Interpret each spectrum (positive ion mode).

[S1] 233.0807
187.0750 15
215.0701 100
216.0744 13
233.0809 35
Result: Ion C13H13O4+, likely [M+H]+ of C13H12O4; structure open. Retention time: 369 s.
Peak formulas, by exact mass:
187.0750: C12H11O2+
215.0701: C13H11O3+
233.0809: precursor

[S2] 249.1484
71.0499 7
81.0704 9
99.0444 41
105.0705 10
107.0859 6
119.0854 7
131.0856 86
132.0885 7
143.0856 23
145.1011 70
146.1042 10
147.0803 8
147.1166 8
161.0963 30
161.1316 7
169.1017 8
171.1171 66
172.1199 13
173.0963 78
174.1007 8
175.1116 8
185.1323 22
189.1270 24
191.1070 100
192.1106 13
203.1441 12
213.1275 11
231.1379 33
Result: The ion is C15H21O3+. Another ion of the same compound would help confirm this. Retention time: 386 s.
Peak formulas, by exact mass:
71.0499: C4H7O+
81.0704: C6H9+
99.0444: C5H7O2+
105.0705: C8H9+
107.0859: C8H11+
119.0854: C9H11+
131.0856: C10H11+
143.0856: C11H11+
145.1011: C11H13+
147.0803: C10H11O+
147.1166: C11H15+
161.0963: C11H13O+
161.1316: C12H17+
169.1017: C13H13+
171.1171: C13H15+
173.0963: C12H13O+
175.1116: C12H15O+
185.1323: C14H17+
189.1270: C13H17O+
191.1070: C12H15O2+
213.1275: C15H17O+
231.1379: C15H19O2+

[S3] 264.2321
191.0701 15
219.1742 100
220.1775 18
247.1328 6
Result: The ion is C17H30NO+. Retention time: 465 s.
Peak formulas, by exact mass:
219.1742: C15H23O+

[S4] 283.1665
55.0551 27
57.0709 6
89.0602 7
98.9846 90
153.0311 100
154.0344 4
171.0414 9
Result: Ion C12H28O5P+, likely [M+H]+ of C12H27O5P; structure open. Class: Organic phosphoric acids and derivatives. Retention time: 589 s.
Ranked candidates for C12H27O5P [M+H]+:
dibutyl 3-hydroxybutyl phosphate, CCCCOP(=O)(OCCCC)OCCC(C)O, p=0.07
CCCCOP(=O)(OCCCC)OCC(O)CC (in silico), p=0.04
none of these, p=0.89
Peak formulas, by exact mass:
55.0551: C4H7+
57.0709: C4H9+
89.0602: C4H9O2+
98.9846: H4O4P+
153.0311: C4H10O4P+
171.0414: C4H12O5P+

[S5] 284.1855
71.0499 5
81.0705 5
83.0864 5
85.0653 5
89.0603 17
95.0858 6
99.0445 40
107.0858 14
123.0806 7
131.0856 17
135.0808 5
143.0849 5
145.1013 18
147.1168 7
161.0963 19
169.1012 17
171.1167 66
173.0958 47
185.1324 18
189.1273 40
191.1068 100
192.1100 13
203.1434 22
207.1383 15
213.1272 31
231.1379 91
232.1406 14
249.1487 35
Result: Ion C15H26NO4+, likely [M+NH4]+ of C15H22O4; structure open. Retention time: 387 s.
Peak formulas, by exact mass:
71.0499: C4H7O+
81.0705: C6H9+
83.0864: C6H11+
85.0653: C5H9O+
95.0858: C7H11+
99.0445: C5H7O2+
107.0858: C8H11+
123.0806: C8H11O+
131.0856: C10H11+
135.0808: C9H11O+
143.0849: C11H11+
145.1013: C11H13+
147.1168: C11H15+
169.1012: C13H13+
171.1167: C13H15+
173.0958: C12H13O+
185.1324: C14H17+
189.1273: C13H17O+
191.1068: C12H15O2+
203.1434: C14H19O+
207.1383: C13H19O2+
213.1272: C15H17O+
231.1379: C15H19O2+
249.1487: C15H21O3+

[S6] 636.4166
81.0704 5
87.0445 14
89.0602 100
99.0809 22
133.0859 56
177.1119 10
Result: Ion C28H62NO14+, likely [M+NH4]+ of C28H58O14; structure open. Retention time: 347 s.
Peak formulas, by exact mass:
81.0704: C6H9+
87.0445: C4H7O2+
89.0602: C4H9O2+
99.0809: C6H11O+
133.0859: C6H13O3+
177.1119: C8H17O4+

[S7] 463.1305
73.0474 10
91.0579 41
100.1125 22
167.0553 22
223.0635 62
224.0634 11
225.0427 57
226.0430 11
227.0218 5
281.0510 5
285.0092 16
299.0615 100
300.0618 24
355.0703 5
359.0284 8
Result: The ion is C23H22F3N2O3S+. Retention time: 1821 s.
Peak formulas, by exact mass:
91.0579: C4H11S+
100.1125: C6H14N+
299.0615: C16H13NO3S+•
355.0703: C19H13F2N2OS+

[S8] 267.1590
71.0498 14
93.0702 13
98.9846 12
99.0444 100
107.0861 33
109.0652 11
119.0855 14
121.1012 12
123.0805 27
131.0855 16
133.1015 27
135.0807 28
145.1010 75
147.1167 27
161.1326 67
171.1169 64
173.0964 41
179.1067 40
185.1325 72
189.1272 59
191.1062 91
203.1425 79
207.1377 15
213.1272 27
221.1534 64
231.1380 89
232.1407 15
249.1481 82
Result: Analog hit: 14-Hydroxy-Parthenolide | C=C1C(=O)OC2C1CCC(CO)=CCCC1(C)OC21 | [M+H]+ | delta +2.0157 | +H2. 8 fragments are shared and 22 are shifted. That gives C15H22O4 ([M+H]+). The formula is firmer than the structure. Retention time: 416 s.
Peak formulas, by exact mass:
93.0702: C7H9+
107.0861: C8H11+
119.0855: C9H11+
121.1012: C9H13+
131.0855: C10H11+
133.1015: C10H13+
135.0807: C9H11O+
145.1010: C11H13+
147.1167: C11H15+
161.1326: C12H17+
171.1169: C13H15+
173.0964: C12H13O+
179.1067: C11H15O2+
185.1325: C14H17+
189.1272: C13H17O+
191.1062: C12H15O2+
203.1425: C14H19O+
207.1377: C13H19O2+
213.1272: C15H17O+
221.1534: C14H21O2+
231.1380: C15H19O2+
249.1481: C15H21O3+

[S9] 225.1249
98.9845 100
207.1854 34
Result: Ion C9H22O4P+, likely [M+H]+ of C9H21O4P; structure open. Class: Organic phosphoric acids and derivatives. Retention time: 568 s.
Peak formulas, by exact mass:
98.9845: H4O4P+

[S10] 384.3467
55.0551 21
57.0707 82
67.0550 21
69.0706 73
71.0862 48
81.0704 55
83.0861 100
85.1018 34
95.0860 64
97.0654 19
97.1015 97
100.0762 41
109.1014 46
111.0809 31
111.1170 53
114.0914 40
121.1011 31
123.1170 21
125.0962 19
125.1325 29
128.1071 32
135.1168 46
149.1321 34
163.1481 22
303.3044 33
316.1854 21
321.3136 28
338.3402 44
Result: Ion C23H46NO3+, likely [M+H]+ of C23H45NO3; structure open. Retention time: 2030 s.
Peak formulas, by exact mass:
55.0551: C4H7+
57.0707: C4H9+
67.0550: C5H7+
69.0706: C5H9+
71.0862: C5H11+
81.0704: C6H9+
83.0861: C6H11+
85.1018: C6H13+
95.0860: C7H11+
97.0654: C6H9O+
97.1015: C7H13+
100.0762: C5H10NO+
109.1014: C8H13+
111.0809: C7H11O+
111.1170: C8H15+
114.0914: C6H12NO+
121.1011: C9H13+
123.1170: C9H15+
125.0962: C8H13O+
125.1325: C9H17+
128.1071: C7H14NO+
135.1168: C10H15+
149.1321: C11H17+
163.1481: C12H19+
303.3044: C22H39+

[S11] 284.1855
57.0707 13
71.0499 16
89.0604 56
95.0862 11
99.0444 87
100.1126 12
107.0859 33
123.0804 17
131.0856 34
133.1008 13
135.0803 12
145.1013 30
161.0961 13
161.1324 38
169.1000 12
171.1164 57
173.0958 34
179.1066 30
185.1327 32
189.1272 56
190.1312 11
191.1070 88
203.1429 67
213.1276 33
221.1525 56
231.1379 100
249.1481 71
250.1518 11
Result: The ion is C15H26NO4+. Retention time: 417 s.
Peak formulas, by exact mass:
57.0707: C4H9+
71.0499: C4H7O+
95.0862: C7H11+
99.0444: C5H7O2+
107.0859: C8H11+
123.0804: C8H11O+
131.0856: C10H11+
133.1008: C10H13+
135.0803: C9H11O+
145.1013: C11H13+
161.1324: C12H17+
171.1164: C13H15+
173.0958: C12H13O+
179.1066: C11H15O2+
185.1327: C14H17+
189.1272: C13H17O+
191.1070: C12H15O2+
203.1429: C14H19O+
213.1276: C15H17O+
231.1379: C15H19O2+
249.1481: C15H21O3+

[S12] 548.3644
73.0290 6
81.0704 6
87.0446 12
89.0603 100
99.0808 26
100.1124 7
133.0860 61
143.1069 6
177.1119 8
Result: Ion C24H54NO12+, likely [M+NH4]+ of C24H50O12; structure open. Class: Organooxygen compounds. Retention time: 317 s.
Ranked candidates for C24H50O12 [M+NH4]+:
CCC(COCCOCCOCCO)(COCCOCCOCCO)COCCOCCOCCO, p=0.11
CCC(O)COCCOCCOCCOCCOCCOCCOCCOCCOCCOCCO, p=0.05
OCCOCCOCCOCCOCCOCCCCC(O)COCCOCCOCCOCCO (in silico), p=0.04
OCCOCCOCCOCCOCCOCCCCOCCOCCOCCOCCOCCO (in silico), p=0.03
none of these, p=0.77
Peak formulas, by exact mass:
73.0290: C3H5O2+
81.0704: C6H9+
87.0446: C4H7O2+
89.0603: C4H9O2+
99.0808: C6H11O+
133.0860: C6H13O3+
143.1069: C8H15O2+
177.1119: C8H17O4+

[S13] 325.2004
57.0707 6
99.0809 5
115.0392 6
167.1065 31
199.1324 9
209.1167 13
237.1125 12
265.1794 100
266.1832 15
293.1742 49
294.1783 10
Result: Ion C18H29O5+, likely [M+H]+ of C18H28O5; structure open. Retention time: 799 s.
Peak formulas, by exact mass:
57.0707: C4H9+
99.0809: C6H11O+
115.0392: C5H7O3+
167.1065: C10H15O2+
199.1324: C11H19O3+
209.1167: C12H17O3+
237.1125: C13H17O4+
265.1794: C16H25O3+
293.1742: C17H25O4+

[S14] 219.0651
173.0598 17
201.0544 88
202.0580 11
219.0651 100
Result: Ion C12H11O4+, likely [M+H]+ of C12H10O4; structure open. Retention time: 298 s.
Ranked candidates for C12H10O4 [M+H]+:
Piperic Acid, O=C(O)C=CC=Cc1ccc2c(c1)OCO2, p=0.06
Ribisin F, O=C1CC(O)C(O)c2oc3ccccc3c21, p=0.05
CC(=O)c1c(O)ccc2c(C)cc(=O)oc12, p=0.04
none of these, p=0.85
Peak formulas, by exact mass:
173.0598: C11H9O2+
201.0544: C12H9O3+
219.0651: precursor

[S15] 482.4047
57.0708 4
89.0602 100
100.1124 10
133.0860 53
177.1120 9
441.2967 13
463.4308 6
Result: Ion C25H56NO7+, likely [M+NH4]+ of C25H52O7; structure open. Class: Organooxygen compounds. Retention time: 1788 s.
Ranked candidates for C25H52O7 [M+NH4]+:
CCCCCCCCCCCCCOCCOCCOCCOCCOCCOCCO, p=0.30
CC(C)CCCCCCCCCCOCCOCCOCCOCCOCCOCCO, p=0.11
none of these, p=0.59
Peak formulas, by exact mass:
57.0708: C4H9+

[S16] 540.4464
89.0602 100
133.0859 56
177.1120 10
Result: Ion C28H62NO8+, likely [M+NH4]+ of C28H58O8; structure open. Class: Organooxygen compounds. Retention time: 1876 s.
Ranked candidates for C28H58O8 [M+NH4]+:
CCCCCCCCCCCCCCOCCOCCOCCOCCOCCOCCOCCO, p=0.38
CCCCCCCCCCCCC(C)OCCOCCOCCOCCOCCOCCOCCO (in silico), p=0.08
none of these, p=0.54

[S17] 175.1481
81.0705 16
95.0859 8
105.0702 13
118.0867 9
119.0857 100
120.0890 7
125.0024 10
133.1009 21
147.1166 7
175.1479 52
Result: The ion is C13H19+. Retention time: 669 s.
Ranked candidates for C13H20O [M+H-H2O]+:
2,5,5-trimethyl-1,3,6,7-tetrahydronaphthalen-2-ol, CC1(O)CC=C2C(=CCCC2(C)C)C1, p=0.12
CC1=CC2=CC(O)CC(C)(C)C2CC1 (in silico), p=0.03
none of these, p=0.85
Peak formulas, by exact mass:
81.0705: C6H9+
95.0859: C7H11+
105.0702: C8H9+
119.0857: C9H11+
133.1009: C10H13+
147.1166: C11H15+
175.1479: precursor

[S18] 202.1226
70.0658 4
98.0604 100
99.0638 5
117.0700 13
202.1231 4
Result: The ion is C13H16NO+. Retention time: 320 s.
Ranked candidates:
1-[(E)-3-phenylprop-2-enyl]pyrrolidin-2-one, O=C1CCCN1CC=Cc1ccccc1 as [M+H]+, p=0.36
1-(3-hydroxy-3-phenylpropyl)pyrrolidin-2-one, O=C1CCCN1CCC(O)c1ccccc1 as [M+H-H2O]+, p=0.07
none of these, p=0.57
Peak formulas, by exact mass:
70.0658: C4H8N+
98.0604: C5H8NO+
117.0700: C9H9+
202.1231: precursor

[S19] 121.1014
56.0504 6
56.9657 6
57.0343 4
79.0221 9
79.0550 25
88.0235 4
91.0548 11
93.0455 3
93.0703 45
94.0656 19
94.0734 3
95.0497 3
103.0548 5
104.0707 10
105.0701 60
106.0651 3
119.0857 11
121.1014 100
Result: The ion is C9H13+. Retention time: 535 s.
Peak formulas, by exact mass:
79.0550: C6H7+
91.0548: C7H7+
93.0703: C7H9+
105.0701: C8H9+
121.1014: precursor

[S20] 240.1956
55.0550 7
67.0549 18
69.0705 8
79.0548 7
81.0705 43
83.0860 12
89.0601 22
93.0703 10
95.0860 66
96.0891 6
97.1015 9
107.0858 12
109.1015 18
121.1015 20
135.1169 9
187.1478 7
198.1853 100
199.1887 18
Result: The ion is C14H26NO2+. Retention time: 600 s.
Peak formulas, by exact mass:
55.0550: C4H7+
67.0549: C5H7+
69.0705: C5H9+
79.0548: C6H7+
81.0705: C6H9+
83.0860: C6H11+
93.0703: C7H9+
95.0860: C7H11+
97.1015: C7H13+
107.0858: C8H11+
109.1015: C8H13+
121.1015: C9H13+
135.1169: C10H15+
187.1478: C14H19+
198.1853: C12H24NO+

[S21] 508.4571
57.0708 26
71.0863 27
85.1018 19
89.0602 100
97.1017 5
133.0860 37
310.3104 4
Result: Ion C28H62NO6+, likely [M+NH4]+ of C28H58O6; structure open. Class: Organooxygen compounds. Retention time: 2144 s.
Ranked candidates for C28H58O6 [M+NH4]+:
2-[2-[2-[2-(2-octadecoxyethoxy)ethoxy]ethoxy]ethoxy]ethanol, CCCCCCCCCCCCCCCCCCOCCOCCOCCOCCOCCO, p=0.49
none of these, p=0.51
Peak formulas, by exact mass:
57.0708: C4H9+
71.0863: C5H11+
85.1018: C6H13+
97.1017: C7H13+

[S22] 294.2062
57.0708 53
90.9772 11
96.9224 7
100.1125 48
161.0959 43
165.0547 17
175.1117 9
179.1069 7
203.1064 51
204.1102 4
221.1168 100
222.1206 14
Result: The ion is C17H28NO3+. Retention time: 1483 s.
Peak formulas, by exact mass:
57.0708: C4H9+
100.1125: C6H14N+
161.0959: C11H13O+
165.0547: C9H9O3+
175.1117: C12H15O+
179.1069: C11H15O2+
221.1168: C13H17O3+

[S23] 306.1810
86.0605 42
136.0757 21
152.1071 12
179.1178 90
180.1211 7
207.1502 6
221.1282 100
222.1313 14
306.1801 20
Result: Ion C16H24N3O3+, likely [M+H]+ of C16H23N3O3; structure open. Class: Diazinanes. Retention time: 325 s.
Ranked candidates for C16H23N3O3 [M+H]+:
O=C(CC1COCCN1)Oc1cccc(N2CCNCC2)c1 (in silico), p=0.11
O=C(CC1COCCN1)N1CCN(c2ccccc2O)CC1, p=0.08
none of these, p=0.81
Peak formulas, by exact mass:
86.0605: C4H8NO+
136.0757: C8H10NO+
152.1071: C9H14NO+
179.1178: C10H15N2O+
207.1502: C12H19N2O+
221.1282: C12H17N2O2+
306.1801: precursor

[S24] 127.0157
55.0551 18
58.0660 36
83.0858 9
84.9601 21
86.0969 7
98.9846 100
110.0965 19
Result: The ion is C2H8O4P+. Possibly formed in the source. Retention time: 346 s.
Peak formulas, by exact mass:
98.9846: H4O4P+

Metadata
Source given for the study: Water
Preparation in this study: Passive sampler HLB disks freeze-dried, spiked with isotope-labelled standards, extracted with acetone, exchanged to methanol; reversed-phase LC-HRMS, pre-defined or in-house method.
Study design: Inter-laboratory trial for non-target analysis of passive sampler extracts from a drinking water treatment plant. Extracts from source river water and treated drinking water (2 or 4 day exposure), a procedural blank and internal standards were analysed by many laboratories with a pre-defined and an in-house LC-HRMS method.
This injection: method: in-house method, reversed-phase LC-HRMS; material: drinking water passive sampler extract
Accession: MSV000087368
